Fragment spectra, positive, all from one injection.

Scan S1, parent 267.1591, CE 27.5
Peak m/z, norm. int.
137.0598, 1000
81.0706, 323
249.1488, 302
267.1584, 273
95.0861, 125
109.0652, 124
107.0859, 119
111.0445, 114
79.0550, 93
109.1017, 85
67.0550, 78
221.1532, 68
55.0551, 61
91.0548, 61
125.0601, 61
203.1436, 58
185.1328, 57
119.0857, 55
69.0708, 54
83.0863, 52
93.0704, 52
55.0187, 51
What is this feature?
Composition C15H23O4+; not identified further. Estimated probability 1.00.
Peak formulas, by exact mass: 55.0187: C3H3O+; 55.0551: C4H7+; 67.0550: C5H7+; 69.0708: C5H9+; 79.0550: C6H7+; 81.0706: C6H9+; 83.0863: C6H11+; 91.0548: C7H7+; 93.0704: C7H9+; 95.0861: C7H11+; 107.0859: C8H11+; 109.0652: C7H9O+; 109.1017: C8H13+; 111.0445: C6H7O2+; 119.0857: C9H11+; 125.0601: C7H9O2+; 137.0598: C8H9O2+; 185.1328: C14H17+; 203.1436: C14H19O+; 221.1532: C14H21O2+; 249.1488: C15H21O3+; 267.1584: C15H23O4+ precursor

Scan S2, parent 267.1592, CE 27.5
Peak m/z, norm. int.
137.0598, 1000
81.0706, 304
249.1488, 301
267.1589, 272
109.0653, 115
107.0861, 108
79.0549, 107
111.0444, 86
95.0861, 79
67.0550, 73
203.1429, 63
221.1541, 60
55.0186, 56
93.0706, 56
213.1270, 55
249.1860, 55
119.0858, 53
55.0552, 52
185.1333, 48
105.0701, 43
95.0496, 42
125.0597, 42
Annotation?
Composition C15H23O4+; not identified further. Estimated probability 1.00.
Peak formulas, by exact mass: 55.0186: C3H3O+; 55.0552: C4H7+; 67.0550: C5H7+; 79.0549: C6H7+; 81.0706: C6H9+; 93.0706: C7H9+; 95.0496: C6H7O+; 95.0861: C7H11+; 105.0701: C8H9+; 107.0861: C8H11+; 109.0653: C7H9O+; 111.0444: C6H7O2+; 119.0858: C9H11+; 125.0597: C7H9O2+; 137.0598: C8H9O2+; 185.1333: C14H17+; 203.1429: C14H19O+; 213.1270: C15H17O+; 221.1541: C14H21O2+; 249.1488: C15H21O3+; 267.1589: C15H23O4+ precursor

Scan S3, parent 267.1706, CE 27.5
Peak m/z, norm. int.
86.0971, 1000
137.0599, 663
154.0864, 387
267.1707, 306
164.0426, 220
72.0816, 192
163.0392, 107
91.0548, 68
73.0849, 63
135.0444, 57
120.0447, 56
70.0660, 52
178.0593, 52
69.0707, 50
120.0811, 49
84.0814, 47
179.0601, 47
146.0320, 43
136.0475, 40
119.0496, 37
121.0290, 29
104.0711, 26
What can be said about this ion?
C14H23N2O3+; most likely C14H22N2O3 as [M+H]+. No structure assigned. Likely class: Carboxylic acids and derivatives. Estimated probability 0.93.
Peak formulas, by exact mass: 69.0707: C5H9+; 70.0660: C4H8N+; 72.0816: C4H10N+; 84.0814: C5H10N+; 86.0971: C5H12N+; 91.0548: C7H7+; 120.0447: C7H6NO+; 120.0811: C8H10N+; 135.0444: C8H7O2+; 137.0599: C8H9O2+; 154.0864: C8H12NO2+; 267.1707: C14H23N2O3+ precursor
Ranked candidates for C14H22N2O3 [M+H]+: CCC(C)C(N)C(=O)NCCc1ccc(O)c(O)c1, p=0.48; CC(C)CC(N)C(=O)NCCc1ccc(O)c(O)c1, p=0.05; none of these, p=0.47

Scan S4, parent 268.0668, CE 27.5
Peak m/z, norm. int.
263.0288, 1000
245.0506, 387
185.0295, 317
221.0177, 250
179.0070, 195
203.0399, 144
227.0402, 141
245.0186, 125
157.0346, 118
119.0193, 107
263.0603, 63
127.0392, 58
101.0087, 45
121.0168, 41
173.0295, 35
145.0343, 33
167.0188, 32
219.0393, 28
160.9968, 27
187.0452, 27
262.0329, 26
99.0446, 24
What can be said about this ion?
Not annotated.

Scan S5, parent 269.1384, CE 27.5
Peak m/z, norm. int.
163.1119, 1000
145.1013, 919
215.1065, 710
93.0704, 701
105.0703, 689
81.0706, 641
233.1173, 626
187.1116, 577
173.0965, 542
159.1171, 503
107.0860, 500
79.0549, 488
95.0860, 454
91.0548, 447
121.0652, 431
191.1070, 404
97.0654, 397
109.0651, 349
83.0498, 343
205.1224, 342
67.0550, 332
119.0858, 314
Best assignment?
C14H21O5+; most likely C14H20O5 as [M+H]+. No structure assigned. Estimated probability 0.71.
Peak formulas, by exact mass: 67.0550: C5H7+; 79.0549: C6H7+; 81.0706: C6H9+; 83.0498: C5H7O+; 91.0548: C7H7+; 93.0704: C7H9+; 95.0860: C7H11+; 97.0654: C6H9O+; 105.0703: C8H9+; 107.0860: C8H11+; 109.0651: C7H9O+; 119.0858: C9H11+; 121.0652: C8H9O+; 145.1013: C11H13+; 159.1171: C12H15+; 163.1119: C11H15O+; 173.0965: C12H13O+; 187.1116: C13H15O+; 191.1070: C12H15O2+; 205.1224: C13H17O2+; 215.1065: C14H15O2+; 233.1173: C14H17O3+

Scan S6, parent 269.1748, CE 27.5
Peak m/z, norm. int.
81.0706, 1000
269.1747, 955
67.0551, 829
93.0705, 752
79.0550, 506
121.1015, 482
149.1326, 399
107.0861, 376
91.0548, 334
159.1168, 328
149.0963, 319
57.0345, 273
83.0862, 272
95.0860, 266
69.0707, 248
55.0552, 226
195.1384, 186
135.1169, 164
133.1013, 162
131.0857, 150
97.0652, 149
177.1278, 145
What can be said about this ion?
Composition C15H25O4+; not identified further. Estimated probability 1.00.
Peak formulas, by exact mass: 55.0552: C4H7+; 57.0345: C3H5O+; 67.0551: C5H7+; 69.0707: C5H9+; 79.0550: C6H7+; 81.0706: C6H9+; 83.0862: C6H11+; 91.0548: C7H7+; 93.0705: C7H9+; 95.0860: C7H11+; 97.0652: C6H9O+; 107.0861: C8H11+; 121.1015: C9H13+; 131.0857: C10H11+; 133.1013: C10H13+; 135.1169: C10H15+; 149.0963: C10H13O+; 149.1326: C11H17+; 159.1168: C12H15+; 177.1278: C12H17O+; 195.1384: C12H19O2+; 269.1747: C15H25O4+ precursor

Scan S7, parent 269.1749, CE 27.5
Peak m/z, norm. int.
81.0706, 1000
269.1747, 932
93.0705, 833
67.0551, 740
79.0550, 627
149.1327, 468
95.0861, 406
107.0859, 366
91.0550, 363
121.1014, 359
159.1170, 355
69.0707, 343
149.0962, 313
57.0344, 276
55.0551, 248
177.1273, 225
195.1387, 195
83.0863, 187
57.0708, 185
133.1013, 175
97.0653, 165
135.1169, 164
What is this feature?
Composition C15H25O4+; not identified further. Estimated probability 1.00.
Peak formulas, by exact mass: 55.0551: C4H7+; 57.0344: C3H5O+; 57.0708: C4H9+; 67.0551: C5H7+; 69.0707: C5H9+; 79.0550: C6H7+; 81.0706: C6H9+; 83.0863: C6H11+; 91.0550: C7H7+; 93.0705: C7H9+; 95.0861: C7H11+; 97.0653: C6H9O+; 107.0859: C8H11+; 121.1014: C9H13+; 133.1013: C10H13+; 135.1169: C10H15+; 149.0962: C10H13O+; 149.1327: C11H17+; 159.1170: C12H15+; 177.1273: C12H17O+; 195.1387: C12H19O2+; 269.1747: C15H25O4+ precursor

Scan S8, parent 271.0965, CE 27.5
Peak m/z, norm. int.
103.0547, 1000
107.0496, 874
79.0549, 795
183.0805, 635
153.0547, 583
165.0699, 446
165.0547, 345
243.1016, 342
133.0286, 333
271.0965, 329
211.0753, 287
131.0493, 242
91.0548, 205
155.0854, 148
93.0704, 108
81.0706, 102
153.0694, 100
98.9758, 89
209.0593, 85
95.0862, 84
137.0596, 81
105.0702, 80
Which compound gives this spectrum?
C16H15O4+; most likely C16H14O4 as [M+H]+. No structure assigned. Estimated probability 0.88.
Peak formulas, by exact mass: 79.0549: C6H7+; 81.0706: C6H9+; 91.0548: C7H7+; 93.0704: C7H9+; 103.0547: C8H7+; 105.0702: C8H9+; 107.0496: C7H7O+; 131.0493: C9H7O+; 133.0286: C8H5O2+; 137.0596: C8H9O2+; 153.0547: C8H9O3+; 153.0694: C12H9+; 155.0854: C12H11+; 165.0547: C9H9O3+; 165.0699: C13H9+; 183.0805: C13H11O+; 209.0593: C14H9O2+; 211.0753: C14H11O2+; 243.1016: C15H15O3+; 271.0965: C16H15O4+ precursor
Ranked candidates for C16H14O4 [M+H]+: COc1cc2c(cc1O)OCC(c1ccccc1)C2=O (in silico), p=0.10; 9-methoxy-6a,11a-dihydro-6H-[1]benzofuro[3,2-c]chromen-8-ol, COc1cc2c(cc1O)C1COc3ccccc3C1O2, p=0.05; COc1cc2c(cc1O)C(=O)C(c1ccccc1)CO2 (in silico), p=0.05; none of these, p=0.80

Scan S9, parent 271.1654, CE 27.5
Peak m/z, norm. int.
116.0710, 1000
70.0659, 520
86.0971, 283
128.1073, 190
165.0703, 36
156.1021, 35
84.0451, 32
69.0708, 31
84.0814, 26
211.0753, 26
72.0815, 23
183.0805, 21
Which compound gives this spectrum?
C13H23N2O4+; most likely C13H22N2O4 as [M+H]+. No structure assigned. Likely class: Carboxylic acids and derivatives. Estimated probability 0.98.
Peak formulas, by exact mass: 70.0659: C4H8N+; 86.0971: C5H12N+; 116.0710: C5H10NO2+; 128.1073: C7H14NO+
Ranked candidates for C13H22N2O4 [M+H]+: CC(=O)NC(CC(C)C)C(=O)N1CCCC1C(=O)O, p=0.10; CCC(C)C(NC(C)=O)C(=O)N1CCCC1C(=O)O (in silico), p=0.07; none of these, p=0.83

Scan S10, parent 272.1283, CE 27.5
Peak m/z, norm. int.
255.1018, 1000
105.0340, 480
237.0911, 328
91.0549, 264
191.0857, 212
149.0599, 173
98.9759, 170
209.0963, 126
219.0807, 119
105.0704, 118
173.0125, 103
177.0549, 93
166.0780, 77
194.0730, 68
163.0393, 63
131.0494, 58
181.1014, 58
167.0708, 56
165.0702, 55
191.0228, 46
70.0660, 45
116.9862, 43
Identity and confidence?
Composition C16H18NO3+; not identified further. Estimated probability 0.99.
Peak formulas, by exact mass: 91.0549: C7H7+; 105.0340: C7H5O+; 105.0704: C8H9+; 131.0494: C9H7O+; 149.0599: C9H9O2+; 163.0393: C9H7O3+; 165.0702: C13H9+; 167.0708: C9H11O3+; 177.0549: C10H9O3+; 181.1014: C14H13+; 191.0857: C15H11+; 209.0963: C15H13O+; 219.0807: C16H11O+; 237.0911: C16H13O2+; 255.1018: C16H15O3+

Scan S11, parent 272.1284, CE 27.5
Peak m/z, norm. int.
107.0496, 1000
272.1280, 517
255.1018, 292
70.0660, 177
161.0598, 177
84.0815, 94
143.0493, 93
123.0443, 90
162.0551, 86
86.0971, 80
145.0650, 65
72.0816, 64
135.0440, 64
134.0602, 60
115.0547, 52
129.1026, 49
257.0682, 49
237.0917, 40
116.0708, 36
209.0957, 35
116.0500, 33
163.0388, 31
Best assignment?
C16H17NO3, [M+H]+: Higenamine or an isomer (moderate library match). Oc1ccc(CC2NCCc3cc(O)c(O)cc32)cc1. Compound class: Isoquinolines and derivatives. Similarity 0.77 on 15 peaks.
Peak formulas, by exact mass: 107.0496: C7H7O+; 115.0547: C9H7+; 123.0443: C7H7O2+; 143.0493: C10H7O+; 145.0650: C10H9O+; 161.0598: C10H9O2+; 209.0957: C15H13O+; 237.0917: C16H13O2+; 255.1018: C16H15O3+; 272.1280: C16H18NO3+ precursor

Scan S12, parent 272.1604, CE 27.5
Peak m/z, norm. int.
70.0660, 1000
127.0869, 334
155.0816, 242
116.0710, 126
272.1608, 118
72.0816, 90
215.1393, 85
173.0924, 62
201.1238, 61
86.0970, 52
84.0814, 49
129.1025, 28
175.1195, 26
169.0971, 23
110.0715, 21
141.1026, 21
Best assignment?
C12H22N3O4+; most likely C12H21N3O4 as [M+H]+. No structure assigned. Likely class: Polypeptides. Estimated probability 0.99.
Peak formulas, by exact mass: 70.0660: C4H8N+; 72.0816: C4H10N+; 84.0814: C5H10N+; 86.0970: C5H12N+; 116.0710: C5H10NO2+; 127.0869: C6H11N2O+; 155.0816: C7H11N2O2+; 173.0924: C7H13N2O3+; 201.1238: C9H17N2O3+; 215.1393: C10H19N2O3+; 272.1608: C12H22N3O4+ precursor

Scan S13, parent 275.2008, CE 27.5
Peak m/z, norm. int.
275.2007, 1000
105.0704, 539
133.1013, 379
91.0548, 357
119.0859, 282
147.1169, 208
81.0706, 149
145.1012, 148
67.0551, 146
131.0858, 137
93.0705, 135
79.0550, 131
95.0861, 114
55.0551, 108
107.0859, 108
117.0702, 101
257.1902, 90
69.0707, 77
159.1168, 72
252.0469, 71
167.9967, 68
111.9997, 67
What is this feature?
Composition C18H27O2+; not identified further. Likely class: Fatty Acyls. Estimated probability 1.00.
Peak formulas, by exact mass: 55.0551: C4H7+; 67.0551: C5H7+; 69.0707: C5H9+; 79.0550: C6H7+; 81.0706: C6H9+; 91.0548: C7H7+; 93.0705: C7H9+; 95.0861: C7H11+; 105.0704: C8H9+; 107.0859: C8H11+; 117.0702: C9H9+; 119.0859: C9H11+; 131.0858: C10H11+; 133.1013: C10H13+; 145.1012: C11H13+; 147.1169: C11H15+; 159.1168: C12H15+; 257.1902: C18H25O+; 275.2007: C18H27O2+ precursor

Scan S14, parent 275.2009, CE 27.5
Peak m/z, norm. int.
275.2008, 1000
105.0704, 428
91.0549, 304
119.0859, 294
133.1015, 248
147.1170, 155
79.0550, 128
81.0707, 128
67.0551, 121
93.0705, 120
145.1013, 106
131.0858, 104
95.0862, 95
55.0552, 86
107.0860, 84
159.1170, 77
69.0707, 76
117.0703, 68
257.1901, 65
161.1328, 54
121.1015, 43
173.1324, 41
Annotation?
Composition C18H27O2+; not identified further. Likely class: Fatty Acyls. Estimated probability 1.00.
Peak formulas, by exact mass: 55.0552: C4H7+; 67.0551: C5H7+; 69.0707: C5H9+; 79.0550: C6H7+; 81.0707: C6H9+; 91.0549: C7H7+; 93.0705: C7H9+; 95.0862: C7H11+; 105.0704: C8H9+; 107.0860: C8H11+; 117.0703: C9H9+; 119.0859: C9H11+; 121.1015: C9H13+; 131.0858: C10H11+; 133.1015: C10H13+; 145.1013: C11H13+; 147.1170: C11H15+; 159.1170: C12H15+; 161.1328: C12H17+; 173.1324: C13H17+; 257.1901: C18H25O+; 275.2008: C18H27O2+ precursor

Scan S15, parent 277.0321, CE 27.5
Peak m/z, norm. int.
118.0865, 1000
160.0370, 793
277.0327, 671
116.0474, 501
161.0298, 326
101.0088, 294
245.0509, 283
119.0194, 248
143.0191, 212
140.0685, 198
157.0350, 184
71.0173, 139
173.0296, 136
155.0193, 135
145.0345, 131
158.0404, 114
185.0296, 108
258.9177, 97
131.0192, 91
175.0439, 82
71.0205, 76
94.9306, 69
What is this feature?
Not annotated.

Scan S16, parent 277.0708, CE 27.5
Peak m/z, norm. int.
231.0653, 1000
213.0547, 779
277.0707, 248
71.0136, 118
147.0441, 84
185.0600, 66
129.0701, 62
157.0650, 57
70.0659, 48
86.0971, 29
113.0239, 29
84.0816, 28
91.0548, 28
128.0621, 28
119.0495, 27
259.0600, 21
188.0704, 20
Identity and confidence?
C14H13O6+; most likely C14H12O6 as [M+H]+. No structure assigned. Estimated probability 0.93.
Peak formulas, by exact mass: 71.0136: C3H3O2+; 129.0701: C10H9+; 147.0441: C9H7O2+; 157.0650: C11H9O+; 185.0600: C12H9O2+; 213.0547: C13H9O3+; 231.0653: C13H11O4+; 277.0707: C14H13O6+ precursor

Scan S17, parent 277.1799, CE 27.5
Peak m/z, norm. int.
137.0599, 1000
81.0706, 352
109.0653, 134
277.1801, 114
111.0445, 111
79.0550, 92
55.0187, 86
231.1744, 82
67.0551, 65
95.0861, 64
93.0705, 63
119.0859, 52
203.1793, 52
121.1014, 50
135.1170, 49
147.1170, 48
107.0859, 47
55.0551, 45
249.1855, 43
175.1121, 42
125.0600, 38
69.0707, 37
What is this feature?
Composition C17H25O3+; not identified further. Estimated probability 1.00.
Peak formulas, by exact mass: 55.0187: C3H3O+; 55.0551: C4H7+; 67.0551: C5H7+; 79.0550: C6H7+; 81.0706: C6H9+; 93.0705: C7H9+; 95.0861: C7H11+; 107.0859: C8H11+; 109.0653: C7H9O+; 111.0445: C6H7O2+; 119.0859: C9H11+; 121.1014: C9H13+; 135.1170: C10H15+; 137.0599: C8H9O2+; 147.1170: C11H15+; 175.1121: C12H15O+; 203.1793: C15H23+; 231.1744: C16H23O+; 249.1855: C16H25O2+; 277.1801: C17H25O3+ precursor

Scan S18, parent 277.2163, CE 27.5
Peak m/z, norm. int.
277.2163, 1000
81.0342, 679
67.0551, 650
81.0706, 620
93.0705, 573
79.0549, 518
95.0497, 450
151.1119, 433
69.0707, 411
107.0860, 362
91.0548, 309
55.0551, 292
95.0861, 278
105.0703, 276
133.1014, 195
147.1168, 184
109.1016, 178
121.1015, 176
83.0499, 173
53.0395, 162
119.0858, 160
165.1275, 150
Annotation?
Composition C18H29O2+; not identified further. Estimated probability 1.00.
Peak formulas, by exact mass: 53.0395: C4H5+; 55.0551: C4H7+; 67.0551: C5H7+; 69.0707: C5H9+; 79.0549: C6H7+; 81.0342: C5H5O+; 81.0706: C6H9+; 83.0499: C5H7O+; 91.0548: C7H7+; 93.0705: C7H9+; 95.0497: C6H7O+; 95.0861: C7H11+; 105.0703: C8H9+; 107.0860: C8H11+; 109.1016: C8H13+; 119.0858: C9H11+; 121.1015: C9H13+; 133.1014: C10H13+; 147.1168: C11H15+; 151.1119: C10H15O+; 165.1275: C11H17O+; 277.2163: C18H29O2+ precursor

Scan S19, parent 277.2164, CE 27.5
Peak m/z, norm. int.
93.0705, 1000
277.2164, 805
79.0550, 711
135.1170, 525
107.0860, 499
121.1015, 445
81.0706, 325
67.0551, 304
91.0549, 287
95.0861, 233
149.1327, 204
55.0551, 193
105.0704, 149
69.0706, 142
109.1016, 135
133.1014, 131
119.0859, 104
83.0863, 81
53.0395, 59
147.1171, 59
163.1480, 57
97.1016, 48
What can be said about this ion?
Composition C18H29O2+; not identified further. Likely class: Fatty Acyls. Estimated probability 1.00.
Peak formulas, by exact mass: 53.0395: C4H5+; 55.0551: C4H7+; 67.0551: C5H7+; 69.0706: C5H9+; 79.0550: C6H7+; 81.0706: C6H9+; 83.0863: C6H11+; 91.0549: C7H7+; 93.0705: C7H9+; 95.0861: C7H11+; 97.1016: C7H13+; 105.0704: C8H9+; 107.0860: C8H11+; 109.1016: C8H13+; 119.0859: C9H11+; 121.1015: C9H13+; 133.1014: C10H13+; 135.1170: C10H15+; 147.1171: C11H15+; 149.1327: C11H17+; 163.1480: C12H19+; 277.2164: C18H29O2+ precursor

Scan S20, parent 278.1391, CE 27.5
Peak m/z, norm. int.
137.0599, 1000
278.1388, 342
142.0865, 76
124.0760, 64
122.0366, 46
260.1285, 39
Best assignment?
Composition C15H20NO4+; not identified further. Likely class: Phenols. Estimated probability 0.99.
Peak formulas, by exact mass: 124.0760: C7H10NO+; 137.0599: C8H9O2+; 142.0865: C7H12NO2+; 278.1388: C15H20NO4+ precursor

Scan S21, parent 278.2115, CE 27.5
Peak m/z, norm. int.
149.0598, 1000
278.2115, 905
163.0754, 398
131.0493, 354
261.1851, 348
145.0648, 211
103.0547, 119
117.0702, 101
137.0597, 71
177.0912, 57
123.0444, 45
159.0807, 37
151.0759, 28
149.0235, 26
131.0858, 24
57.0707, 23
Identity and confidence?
Composition C17H28NO2+; not identified further. Estimated probability 0.99.
Peak formulas, by exact mass: 103.0547: C8H7+; 117.0702: C9H9+; 123.0444: C7H7O2+; 131.0493: C9H7O+; 137.0597: C8H9O2+; 145.0648: C10H9O+; 149.0598: C9H9O2+; 163.0754: C10H11O2+; 177.0912: C11H13O2+; 261.1851: C17H25O2+; 278.2115: C17H28NO2+ precursor

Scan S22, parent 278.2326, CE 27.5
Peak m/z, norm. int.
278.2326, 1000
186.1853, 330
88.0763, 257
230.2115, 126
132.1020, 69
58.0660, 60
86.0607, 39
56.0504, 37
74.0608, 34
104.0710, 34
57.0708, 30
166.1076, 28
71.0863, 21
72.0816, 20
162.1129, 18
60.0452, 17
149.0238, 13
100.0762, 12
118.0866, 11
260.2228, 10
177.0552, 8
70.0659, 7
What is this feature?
Composition C14H32NO4+; not identified further. Likely class: Organonitrogen compounds. Estimated probability 0.97.
Peak formulas, by exact mass: 56.0504: C3H6N+; 57.0708: C4H9+; 58.0660: C3H8N+; 60.0452: C2H6NO+; 71.0863: C5H11+; 72.0816: C4H10N+; 74.0608: C3H8NO+; 86.0607: C4H8NO+; 88.0763: C4H10NO+; 104.0710: C4H10NO2+; 132.1020: C6H14NO2+; 162.1129: C7H16NO3+; 166.1076: C6H16NO4+; 186.1853: C11H24NO+; 230.2115: C13H28NO2+; 278.2326: C14H32NO4+ precursor

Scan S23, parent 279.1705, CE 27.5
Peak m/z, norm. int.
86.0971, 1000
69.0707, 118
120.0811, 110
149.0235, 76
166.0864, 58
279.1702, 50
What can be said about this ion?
C15H23N2O3+; most likely C15H22N2O3 as [M+H]+. No structure assigned. Likely class: Carboxylic acids and derivatives. Estimated probability 1.00.
Peak formulas, by exact mass: 69.0707: C5H9+; 86.0971: C5H12N+; 120.0811: C8H10N+; 149.0235: C8H5O3+; 166.0864: C9H12NO2+; 279.1702: C15H23N2O3+ precursor
Ranked candidates for C15H22N2O3 [M+H]+: H-Ile-Phe, CCC(C)C(N)C(=O)NC(Cc1ccccc1)C(=O)O, p=0.17; H-Leu-Phe-OH, CC(C)CC(N)C(=O)NC(Cc1ccccc1)C(=O)O, p=0.06; none of these, p=0.77

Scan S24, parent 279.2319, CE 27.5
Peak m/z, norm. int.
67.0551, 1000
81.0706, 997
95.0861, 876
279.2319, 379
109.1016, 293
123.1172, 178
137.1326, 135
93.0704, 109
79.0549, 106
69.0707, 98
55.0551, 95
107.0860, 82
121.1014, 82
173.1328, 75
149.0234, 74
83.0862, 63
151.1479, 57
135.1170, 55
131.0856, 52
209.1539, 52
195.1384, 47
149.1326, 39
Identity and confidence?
Composition C18H31O2+; not identified further. Likely class: Fatty Acyls. Estimated probability 1.00.
Peak formulas, by exact mass: 55.0551: C4H7+; 67.0551: C5H7+; 69.0707: C5H9+; 79.0549: C6H7+; 81.0706: C6H9+; 83.0862: C6H11+; 93.0704: C7H9+; 95.0861: C7H11+; 107.0860: C8H11+; 109.1016: C8H13+; 121.1014: C9H13+; 123.1172: C9H15+; 131.0856: C10H11+; 135.1170: C10H15+; 137.1326: C10H17+; 151.1479: C11H19+; 195.1384: C12H19O2+; 209.1539: C13H21O2+; 279.2319: C18H31O2+ precursor

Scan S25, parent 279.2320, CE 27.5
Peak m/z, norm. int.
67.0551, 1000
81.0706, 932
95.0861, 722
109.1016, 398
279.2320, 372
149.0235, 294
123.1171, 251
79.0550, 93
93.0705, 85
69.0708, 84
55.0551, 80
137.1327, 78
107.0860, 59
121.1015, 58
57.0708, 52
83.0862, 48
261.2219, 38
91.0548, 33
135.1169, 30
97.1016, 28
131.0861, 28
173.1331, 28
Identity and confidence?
Composition C18H31O2+; not identified further. Likely class: Fatty Acyls. Estimated probability 1.00.
Peak formulas, by exact mass: 55.0551: C4H7+; 57.0708: C4H9+; 67.0551: C5H7+; 69.0708: C5H9+; 79.0550: C6H7+; 81.0706: C6H9+; 83.0862: C6H11+; 93.0705: C7H9+; 95.0861: C7H11+; 107.0860: C8H11+; 109.1016: C8H13+; 121.1015: C9H13+; 123.1171: C9H15+; 137.1327: C10H17+; 279.2320: C18H31O2+ precursor

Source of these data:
Source given for the study: Bassia scoparia
MS platform: Q Exactive
Data set: Reference metabolome of Bassia scoparia, several tissues, redundant spectra removed
